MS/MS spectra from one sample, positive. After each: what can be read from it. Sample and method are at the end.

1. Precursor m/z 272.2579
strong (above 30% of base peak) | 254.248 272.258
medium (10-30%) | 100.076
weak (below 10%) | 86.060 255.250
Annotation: Ion C16H34NO2+, likely [M+H]+ of C16H33NO2; structure open. Observed at 5.1 min.
Fragment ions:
- 272.258: C16H34NO2+ (precursor)
- 254.248: C16H32NO+ (H2O lost)
- 100.076: C5H10NO+
- 86.060: C4H8NO+
Structure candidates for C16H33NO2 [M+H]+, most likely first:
- CCCCCCCCCCCCN1CCOC(O)C1 (in silico), p=11%
- not listed, p=89%

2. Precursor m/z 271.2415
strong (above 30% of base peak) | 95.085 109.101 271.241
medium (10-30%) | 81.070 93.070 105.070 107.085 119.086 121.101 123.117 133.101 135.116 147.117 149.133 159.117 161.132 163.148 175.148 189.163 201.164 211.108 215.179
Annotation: The ion is C20H31+. Observed at 5.3 min.
Fragment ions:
- 271.241: C20H31+ (precursor)
- 215.179: C16H23+ (C4H8 lost)
- 201.164: C15H21+ (C5H10 lost)
- 189.163: C14H21+ (C6H10 lost)
- 175.148: C13H19+ (C7H12 lost)
- 163.148: C12H19+
- 161.132: C12H17+
- 159.117: C12H15+
- 149.133: C11H17+
- 147.117: C11H15+
- 135.116: C10H15+
- 133.101: C10H13+
- 123.117: C9H15+
- 121.101: C9H13+
- 119.086: C9H11+
- 109.101: C8H13+
- 107.085: C8H11+
- 105.070: C8H9+
- 95.085: C7H11+
- 93.070: C7H9+
- 81.070: C6H9+

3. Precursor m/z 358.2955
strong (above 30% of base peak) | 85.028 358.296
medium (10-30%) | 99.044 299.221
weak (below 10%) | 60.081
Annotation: Fragments are those of a acylcarnitine. Mass fits CAR 13:0, C20H39NO4, as [M+H]+. Observed at 5.5 min.
Fragment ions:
- 358.296: C20H40NO4+ (precursor)
- 299.221: C17H31O4+ (C3H9N lost)
- 99.044: C5H7O2+
- 85.028: C4H5O2+
- 60.081: C3H10N+

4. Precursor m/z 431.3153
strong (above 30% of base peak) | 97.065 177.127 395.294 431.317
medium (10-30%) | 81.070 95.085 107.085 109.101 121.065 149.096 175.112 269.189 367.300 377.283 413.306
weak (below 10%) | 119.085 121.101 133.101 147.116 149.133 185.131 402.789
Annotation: [M+H]+ of C27H42O4; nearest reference CC(CCCC(C)C1CCC2C3C(O)CC4=CC(=O)CCC4(C)C3CCC12C)C(=O)O, or a close isomer. The isomer CC(CCCC(C)C1CCC2C3C(O)C=C4CC(=O)CCC4(C)C3CCC12C)C(=O)O fits about as well. Observed at 6.2 min.
Fragment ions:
- 431.317: C27H43O4+ (precursor)
- 413.306: C27H41O3+ (H2O lost)
- 395.294: C27H39O2+ (2 H2O lost)
- 377.283: C27H37O+ (3 H2O lost)
- 367.300: C26H39O+ (CH2O2 + H2O lost)
- 269.189: C19H25O+
- 177.127: C12H17O+
- 175.112: C12H15O+
- 149.096: C10H13O+
- 133.101: C10H13+
- 121.101: C9H13+
- 119.085: C9H11+
- 109.101: C8H13+
- 107.085: C8H11+
- 97.065: C6H9O+
- 95.085: C7H11+
- 81.070: C6H9+

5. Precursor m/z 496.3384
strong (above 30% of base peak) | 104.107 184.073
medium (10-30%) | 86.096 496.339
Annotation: Level 3: LPC 16:0 | C24H50NO7P | [M+H]+. Observed at 6.3 min.
Fragment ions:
- 496.339: C24H51NO7P+ (precursor)
- 184.073: C5H15NO4P+
- 104.107: C5H14NO+
- 86.096: C5H12N+

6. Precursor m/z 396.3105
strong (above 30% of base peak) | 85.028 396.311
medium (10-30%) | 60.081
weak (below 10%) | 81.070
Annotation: The ion is C23H42NO4+. Observed at 5.8 min.
Fragment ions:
- 396.311: C23H42NO4+ (precursor)
- 85.028: C4H5O2+
- 81.070: C6H9+
- 60.081: C3H10N+

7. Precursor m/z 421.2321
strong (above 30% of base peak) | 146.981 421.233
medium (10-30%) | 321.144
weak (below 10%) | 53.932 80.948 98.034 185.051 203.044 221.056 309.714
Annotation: Ion C18H39NaO7P+, likely [M+Na]+ of C18H39O7P; structure open. Class: Organic phosphoric acids and derivatives. Observed at 6.4 min.
Fragment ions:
- 421.233: C18H39NaO7P+ (precursor)
- 321.144: C12H27NaO6P+
- 221.056: C6H15NaO5P+
- 203.044: C6H13NaO4P+
- 146.981: C2H5NaO4P+
Structure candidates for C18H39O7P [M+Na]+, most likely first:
- Tri(butoxyethyl)phosphate, CCCCOCCOP(=O)(OCCOCCCC)OCCOCCCC, p=17%
- not listed, p=83%

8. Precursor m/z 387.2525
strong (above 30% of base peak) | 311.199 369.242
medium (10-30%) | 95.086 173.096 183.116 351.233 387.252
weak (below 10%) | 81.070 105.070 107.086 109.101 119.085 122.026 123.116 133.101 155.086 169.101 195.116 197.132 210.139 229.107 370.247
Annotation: The ion is C24H35O4+. Observed at 5.1 min.
Fragment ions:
- 387.252: C24H35O4+ (precursor)
- 369.242: C24H33O3+ (H2O lost)
- 351.233: C24H31O2+ (2 H2O lost)
- 311.199: C21H27O2+ (C3H8O2 lost)
- 197.132: C15H17+
- 195.116: C15H15+
- 183.116: C14H15+
- 173.096: C12H13O+
- 169.101: C13H13+
- 155.086: C12H11+
- 133.101: C10H13+
- 123.116: C9H15+
- 119.085: C9H11+
- 109.101: C8H13+
- 107.086: C8H11+
- 105.070: C8H9+
- 95.086: C7H11+
- 81.070: C6H9+

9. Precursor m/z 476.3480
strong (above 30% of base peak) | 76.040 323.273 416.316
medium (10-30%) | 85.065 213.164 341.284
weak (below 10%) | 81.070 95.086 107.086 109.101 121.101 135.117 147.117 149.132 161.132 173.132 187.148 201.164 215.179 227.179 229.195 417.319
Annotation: Ion C27H46N3O4+, likely [M+H]+ of C27H45N3O4; structure open. Class: Steroids and steroid derivatives. Observed at 5.0 min.
Fragment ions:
- 416.316: C26H42NO3+ (CH4N2O lost)
- 341.284: C24H37O+
- 323.273: C24H35+
- 229.195: C17H25+
- 227.179: C17H23+
- 215.179: C16H23+
- 213.164: C16H21+
- 201.164: C15H21+
- 187.148: C14H19+
- 173.132: C13H17+
- 161.132: C12H17+
- 149.132: C11H17+
- 147.117: C11H15+
- 135.117: C10H15+
- 121.101: C9H13+
- 109.101: C8H13+
- 107.086: C8H11+
- 95.086: C7H11+
- 85.065: C5H9O+
- 81.070: C6H9+
- 76.040: C2H6NO2+
Structure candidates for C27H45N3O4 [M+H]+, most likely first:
- CC(CCC(=O)NCC(=O)O)C1CCC2C3CCC4CC(NC(N)=O)CCC4(C)C3CCC12C (in silico), p=15%
- not listed, p=85%

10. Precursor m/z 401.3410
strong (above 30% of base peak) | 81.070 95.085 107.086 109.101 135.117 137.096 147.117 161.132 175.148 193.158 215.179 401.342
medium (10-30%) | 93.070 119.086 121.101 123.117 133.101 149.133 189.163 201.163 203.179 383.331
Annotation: The ion is C27H45O2+. Observed at 5.0 min.
Fragment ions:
- 401.342: C27H45O2+ (precursor)
- 383.331: C27H43O+ (H2O lost)
- 215.179: C16H23+
- 203.179: C15H23+
- 201.163: C15H21+
- 193.158: C13H21O+
- 189.163: C14H21+
- 175.148: C13H19+
- 161.132: C12H17+
- 149.133: C11H17+
- 147.117: C11H15+
- 137.096: C9H13O+
- 135.117: C10H15+
- 133.101: C10H13+
- 123.117: C9H15+
- 121.101: C9H13+
- 119.086: C9H11+
- 109.101: C8H13+
- 107.086: C8H11+
- 95.085: C7H11+
- 93.070: C7H9+
- 81.070: C6H9+
Structure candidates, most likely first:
- CC(=CO)C(=O)CCC(C)C1CCC2C3CCC4CCCCC4(C)C3CCC12C as [M+H]+, p=7%
- CC(CCCC(CO)CO)C1CCC2C3C(O)CC4CC(O)CCC4(C)C3CCC12C as [M+H-2H2O]+, p=5%
- not listed, p=88%

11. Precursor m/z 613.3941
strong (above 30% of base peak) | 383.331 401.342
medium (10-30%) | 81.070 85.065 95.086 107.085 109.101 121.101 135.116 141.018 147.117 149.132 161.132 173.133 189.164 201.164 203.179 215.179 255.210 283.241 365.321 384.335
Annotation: Ion C33H57O10+, likely [M+H]+ of C33H56O10; structure open. Class: Steroids and steroid derivatives. Observed at 4.9 min.
Fragment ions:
- 401.342: C27H45O2+
- 383.331: C27H43O+
- 283.241: C21H31+
- 255.210: C19H27+
- 215.179: C16H23+
- 203.179: C15H23+
- 201.164: C15H21+
- 189.164: C14H21+
- 173.133: C13H17+
- 161.132: C12H17+
- 149.132: C11H17+
- 147.117: C11H15+
- 141.018: C6H5O4+
- 135.116: C10H15+
- 121.101: C9H13+
- 109.101: C8H13+
- 107.085: C8H11+
- 95.086: C7H11+
- 85.065: C5H9O+
- 81.070: C6H9+

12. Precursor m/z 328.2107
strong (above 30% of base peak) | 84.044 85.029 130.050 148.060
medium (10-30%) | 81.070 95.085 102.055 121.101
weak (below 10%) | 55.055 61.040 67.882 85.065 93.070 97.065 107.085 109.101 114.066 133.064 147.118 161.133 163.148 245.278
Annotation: The ion is C17H30NO5+. Class: Carboxylic acids and derivatives. Observed at 5.2 min.
Fragment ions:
- 163.148: C12H19+
- 161.133: C12H17+
- 148.060: C5H10NO4+
- 133.064: C9H9O+
- 130.050: C5H8NO3+
- 121.101: C9H13+
- 109.101: C8H13+
- 107.085: C8H11+
- 102.055: C4H8NO2+
- 97.065: C6H9O+
- 95.085: C7H11+
- 93.070: C7H9+
- 85.065: C5H9O+
- 85.029: C4H5O2+
- 84.044: C4H6NO+
- 81.070: C6H9+
- 55.055: C4H7+

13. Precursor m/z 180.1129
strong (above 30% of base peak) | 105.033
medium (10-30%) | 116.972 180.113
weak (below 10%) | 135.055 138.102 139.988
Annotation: Ion C9H14N3O+, likely [M+H]+ of C9H13N3O; structure open. Observed at 9.4 min.
Fragment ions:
- 180.113: C9H14N3O+ (precursor)
- 138.102: C7H12N3+ (C2H2O lost)
- 135.055: C7H7N2O+ (C2H7N lost)
- 105.033: C7H5O+ (C2H9N3 lost)

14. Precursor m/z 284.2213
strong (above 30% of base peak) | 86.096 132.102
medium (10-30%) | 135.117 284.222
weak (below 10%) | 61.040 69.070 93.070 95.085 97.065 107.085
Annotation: Ion C16H30NO3+, likely [M+H]+ of C16H29NO3; structure open. Class: Carboxylic acids and derivatives. Observed at 5.7 min.
Fragment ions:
- 284.222: C16H30NO3+ (precursor)
- 135.117: C10H15+
- 132.102: C6H14NO2+
- 107.085: C8H11+
- 97.065: C6H9O+
- 95.085: C7H11+
- 93.070: C7H9+
- 86.096: C5H12N+
- 69.070: C5H9+

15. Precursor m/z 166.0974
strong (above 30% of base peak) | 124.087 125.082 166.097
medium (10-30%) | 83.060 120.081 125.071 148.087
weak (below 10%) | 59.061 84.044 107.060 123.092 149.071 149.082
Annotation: The ion is C8H12N3O+. Observed at 9.3 min.
Fragment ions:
- 166.097: C8H12N3O+ (precursor)
- 149.071: C8H9N2O+ (NH3 lost)
- 148.087: C8H10N3+ (H2O lost)
- 125.071: C6H9N2O+ (C2H3N lost)
- 124.087: C6H10N3+ (C2H2O lost)
- 123.092: C7H11N2+ (HNCO lost)
- 107.060: C6H7N2+ (C2H5NO lost)
- 84.044: C4H6NO+ (C4H6N2 lost)
- 83.060: C4H7N2+ (C4H5NO lost)
- 59.061: C2H7N2+

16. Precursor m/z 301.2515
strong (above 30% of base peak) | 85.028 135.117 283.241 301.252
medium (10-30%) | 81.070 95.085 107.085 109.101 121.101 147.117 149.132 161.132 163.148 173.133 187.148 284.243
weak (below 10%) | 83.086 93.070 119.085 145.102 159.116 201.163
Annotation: The ion is C21H33O+. Class: Steroids and steroid derivatives. Observed at 5.2 min.
Fragment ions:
- 301.252: C21H33O+ (precursor)
- 283.241: C21H31+ (H2O lost)
- 201.163: C15H21+
- 187.148: C14H19+
- 173.133: C13H17+
- 163.148: C12H19+
- 161.132: C12H17+
- 159.116: C12H15+
- 149.132: C11H17+
- 147.117: C11H15+
- 145.102: C11H13+
- 135.117: C10H15+
- 121.101: C9H13+
- 119.085: C9H11+
- 109.101: C8H13+
- 107.085: C8H11+
- 95.085: C7H11+
- 93.070: C7H9+
- 83.086: C6H11+
- 81.070: C6H9+

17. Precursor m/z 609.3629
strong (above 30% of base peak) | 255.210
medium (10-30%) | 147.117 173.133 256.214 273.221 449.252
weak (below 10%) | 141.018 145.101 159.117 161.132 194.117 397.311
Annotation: Ion C33H53O10+, likely [M+H]+ of C33H52O10; structure open. Observed at 5.5 min.
Fragment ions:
- 449.252: C25H37O7+
- 397.311: C27H41O2+
- 273.221: C19H29O+
- 255.210: C19H27+
- 173.133: C13H17+
- 161.132: C12H17+
- 159.117: C12H15+
- 147.117: C11H15+
- 145.101: C11H13+
- 141.018: C6H5O4+

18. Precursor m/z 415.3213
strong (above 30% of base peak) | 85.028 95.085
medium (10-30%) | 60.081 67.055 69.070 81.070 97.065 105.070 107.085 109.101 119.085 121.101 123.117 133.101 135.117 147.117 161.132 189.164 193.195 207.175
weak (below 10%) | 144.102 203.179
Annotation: The ion is C27H43O3+. Class: Steroids and steroid derivatives. Observed at 4.9 min.
Fragment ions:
- 207.175: C14H23O+
- 203.179: C15H23+
- 193.195: C14H25+
- 189.164: C14H21+
- 161.132: C12H17+
- 147.117: C11H15+
- 135.117: C10H15+
- 133.101: C10H13+
- 123.117: C9H15+
- 121.101: C9H13+
- 119.085: C9H11+
- 109.101: C8H13+
- 107.085: C8H11+
- 105.070: C8H9+
- 97.065: C6H9O+
- 95.085: C7H11+
- 85.028: C4H5O2+
- 81.070: C6H9+
- 69.070: C5H9+
- 67.055: C5H7+

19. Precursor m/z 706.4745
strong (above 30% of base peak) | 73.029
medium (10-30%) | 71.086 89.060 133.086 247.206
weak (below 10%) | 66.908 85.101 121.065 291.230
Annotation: Ion C36H68NO12+, likely [M+NH4]+ of C36H64O12; structure open. Observed at 7.1 min.
Fragment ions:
- 291.230: C19H31O2+
- 247.206: C17H27O+
- 133.086: C6H13O3+
- 121.065: C8H9O+
- 89.060: C4H9O2+
- 85.101: C6H13+
- 73.029: C3H5O2+
- 71.086: C5H11+
Structure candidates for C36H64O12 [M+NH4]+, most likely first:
- CCCCCCCCCc1ccc(OCCOCCOCCOCCOCCOCCOCCOCCOCCOCCOC=O)cc1 (in silico), p=15%
- CCCCCCCCCc1ccc(OCCOCCOCCOCCOCCOCCOCCOCCOCCOCC(=O)OC)cc1, p=8%
- CCCCCCCCCc1ccc(OCCOCCOCCOCCOCCOCCOCCOCCOCCOCCC(=O)O)cc1, p=7%
- not listed, p=70%

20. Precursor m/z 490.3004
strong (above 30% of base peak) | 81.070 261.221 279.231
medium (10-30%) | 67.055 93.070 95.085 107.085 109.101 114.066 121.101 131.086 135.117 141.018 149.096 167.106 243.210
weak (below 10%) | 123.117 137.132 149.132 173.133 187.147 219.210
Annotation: Ion C24H44NO9+, likely [M+NH4]+ of C24H40O9; structure open. Class: Fatty Acyls. Observed at 5.1 min.
Fragment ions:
- 279.231: C18H31O2+
- 261.221: C18H29O+
- 243.210: C18H27+
- 219.210: C16H27+
- 187.147: C14H19+
- 173.133: C13H17+
- 167.106: C10H15O2+
- 149.132: C11H17+
- 149.096: C10H13O+
- 141.018: C6H5O4+
- 137.132: C10H17+
- 135.117: C10H15+
- 131.086: C10H11+
- 123.117: C9H15+
- 121.101: C9H13+
- 109.101: C8H13+
- 107.085: C8H11+
- 95.085: C7H11+
- 93.070: C7H9+
- 81.070: C6H9+
- 67.055: C5H7+

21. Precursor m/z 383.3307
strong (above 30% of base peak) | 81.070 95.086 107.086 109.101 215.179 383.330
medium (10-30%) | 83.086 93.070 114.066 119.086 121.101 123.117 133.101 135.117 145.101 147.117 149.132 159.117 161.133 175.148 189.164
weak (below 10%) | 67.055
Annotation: The ion is C27H43O+. Class: Steroids and steroid derivatives. Observed at 5.1 min.
Fragment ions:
- 383.330: C27H43O+ (precursor)
- 215.179: C16H23+
- 189.164: C14H21+
- 175.148: C13H19+
- 161.133: C12H17+
- 159.117: C12H15+
- 149.132: C11H17+
- 147.117: C11H15+
- 145.101: C11H13+
- 135.117: C10H15+
- 133.101: C10H13+
- 123.117: C9H15+
- 121.101: C9H13+
- 119.086: C9H11+
- 109.101: C8H13+
- 107.086: C8H11+
- 95.086: C7H11+
- 93.070: C7H9+
- 83.086: C6H11+
- 81.070: C6H9+
- 67.055: C5H7+

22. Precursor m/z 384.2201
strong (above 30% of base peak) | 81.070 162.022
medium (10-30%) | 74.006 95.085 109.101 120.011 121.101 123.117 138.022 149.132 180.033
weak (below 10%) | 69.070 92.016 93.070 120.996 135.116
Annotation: Ion C20H34NO4S+, likely [M+H]+ of C20H33NO4S; structure open. Observed at 5.4 min.
Fragment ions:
- 180.033: C5H10NO4S+
- 162.022: C5H8NO3S+
- 149.132: C11H17+
- 138.022: C3H8NO3S+
- 135.116: C10H15+
- 123.117: C9H15+
- 121.101: C9H13+
- 120.996: C3H5O3S+
- 120.011: C3H6NO2S+
- 109.101: C8H13+
- 95.085: C7H11+
- 93.070: C7H9+
- 92.016: C2H6NOS+
- 81.070: C6H9+
- 74.006: C2H4NS+
- 69.070: C5H9+

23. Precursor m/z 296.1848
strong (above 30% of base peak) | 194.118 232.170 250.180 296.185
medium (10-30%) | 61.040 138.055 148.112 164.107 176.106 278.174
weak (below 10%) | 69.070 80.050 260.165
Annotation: Ion C16H26NO4+, likely [M+H]+ of C16H25NO4; structure open. Class: Carboxylic acids and derivatives. Observed at 5.0 min.
Fragment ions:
- 296.185: C16H26NO4+ (precursor)
- 278.174: C16H24NO3+ (H2O lost)
- 260.165: C16H22NO2+ (2 H2O lost)
- 250.180: C15H24NO2+ (CH2O2 lost)
- 232.170: C15H22NO+ (CH2O2 + H2O lost)
- 194.118: C11H16NO2+
- 176.106: C11H14NO+
- 164.107: C10H14NO+
- 148.112: C10H14N+
- 138.055: C7H8NO2+
- 80.050: C5H6N+
- 69.070: C5H9+

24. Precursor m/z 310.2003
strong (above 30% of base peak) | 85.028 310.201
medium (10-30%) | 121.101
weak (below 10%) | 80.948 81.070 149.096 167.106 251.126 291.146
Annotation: The ion is C17H28NO4+. Class: Fatty Acyls. Observed at 5.6 min.
Fragment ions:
- 310.201: C17H28NO4+ (precursor)
- 167.106: C10H15O2+
- 149.096: C10H13O+
- 121.101: C9H13+
- 85.028: C4H5O2+
- 81.070: C6H9+

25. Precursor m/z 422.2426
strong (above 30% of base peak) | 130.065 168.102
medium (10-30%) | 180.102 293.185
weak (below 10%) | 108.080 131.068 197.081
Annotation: Ion C25H32N3O3+, likely [M+H]+ of C25H31N3O3; structure open. Observed at 4.9 min.
Fragment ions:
- 293.185: C16H25N2O3+
- 180.102: C10H14NO2+
- 168.102: C9H14NO2+
- 130.065: C9H8N+
- 108.080: C7H10N+

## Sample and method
Organism or sample type: Homo sapiens
Mass spectrometer: Q Exactive
Material: urine
Method: C18 RP-UHPLC, positive mode, Q Exactive
Clinical group: no diabetes, overweight
Project: IIN - Seed Urine Data
MassIVE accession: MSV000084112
